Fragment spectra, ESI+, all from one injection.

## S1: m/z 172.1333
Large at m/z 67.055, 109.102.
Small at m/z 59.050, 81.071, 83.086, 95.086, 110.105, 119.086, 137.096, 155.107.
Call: Ion C9H18NO2+, likely [M+NH4]+ of C9H14O2; structure open. RT = 151 s.
Peaks:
155.107 C9H15O2+
137.096 C9H13O+
119.086 C9H11+
109.102 C8H13+
95.086 C7H11+
83.086 C6H11+
81.071 C6H9+
67.055 C5H7+
59.050 C3H7O+

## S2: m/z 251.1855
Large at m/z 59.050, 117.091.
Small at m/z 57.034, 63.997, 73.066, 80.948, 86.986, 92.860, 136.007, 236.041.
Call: Ion C12H27O5+, likely [M+H]+ of C12H26O5; structure open. RT = 163 s.
Chance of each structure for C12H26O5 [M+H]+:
Tetrapropylene glycol, CC(O)COC(C)COC(C)COC(C)CO, p=53%
CC(O)COC(C)COCC(C)OCC(C)O, p=6%
1-[2-[2-(2-hydroxypropoxy)propoxy]propoxy]propan-2-ol, CC(O)COCC(C)OCC(C)OCC(C)O, p=5%
CC(O)COCC(C)OC(C)COCC(C)O, p=5%
3-[3-[3-(3-hydroxypropoxy)propoxy]propoxy]propan-1-ol, OCCCOCCCOCCCOCCCO, p=5%
none of these, p=26%
Peaks:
117.091 C6H13O2+
73.066 C4H9O+
59.050 C3H7O+
57.034 C3H5O+

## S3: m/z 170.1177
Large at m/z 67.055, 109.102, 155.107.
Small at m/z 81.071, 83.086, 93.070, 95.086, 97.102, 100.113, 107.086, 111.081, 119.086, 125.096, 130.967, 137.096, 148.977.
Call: Ion formula C9H16NO2+; adduct and structure open. RT = 153 s.
Peaks:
125.096 C8H13O+
111.081 C7H11O+
109.102 C8H13+
107.086 C8H11+
100.113 C6H14N+
97.102 C7H13+
95.086 C7H11+
93.070 C7H9+
83.086 C6H11+
81.071 C6H9+
67.055 C5H7+

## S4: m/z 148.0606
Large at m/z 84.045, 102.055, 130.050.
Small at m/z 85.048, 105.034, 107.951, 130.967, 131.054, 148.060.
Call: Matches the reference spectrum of glutamic acid. Formula C5H9NO4, ion [M+H]+, structure NC(CCC(=O)O)C(=O)O. Compound class: Organic acids and derivatives / Carboxylic acids and derivatives. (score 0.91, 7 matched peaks). RT = 15 s.
Peaks:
148.060 precursor
130.050 C5H8NO3+
102.055 C4H8NO2+
84.045 C4H6NO+

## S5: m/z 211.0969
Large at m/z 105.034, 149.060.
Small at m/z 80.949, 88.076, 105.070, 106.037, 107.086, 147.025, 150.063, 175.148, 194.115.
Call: Ion C11H15O4+, likely [M+H]+ of C11H14O4; structure open. Likely class: Benzene and substituted derivatives. RT = 191 s.
Chance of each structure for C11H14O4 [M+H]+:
2-(2-Hydroxyethoxy)ethyl benzoate, O=C(OCCOCCO)c1ccccc1, p=59%
none of these, p=41%
Peaks:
149.060 C9H9O2+
107.086 C8H11+
105.070 C8H9+
105.034 C7H5O+

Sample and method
Mass spectrometer: Q Exactive
Study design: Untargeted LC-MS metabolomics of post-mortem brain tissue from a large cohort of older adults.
Sample metadata: run type: blank
Title: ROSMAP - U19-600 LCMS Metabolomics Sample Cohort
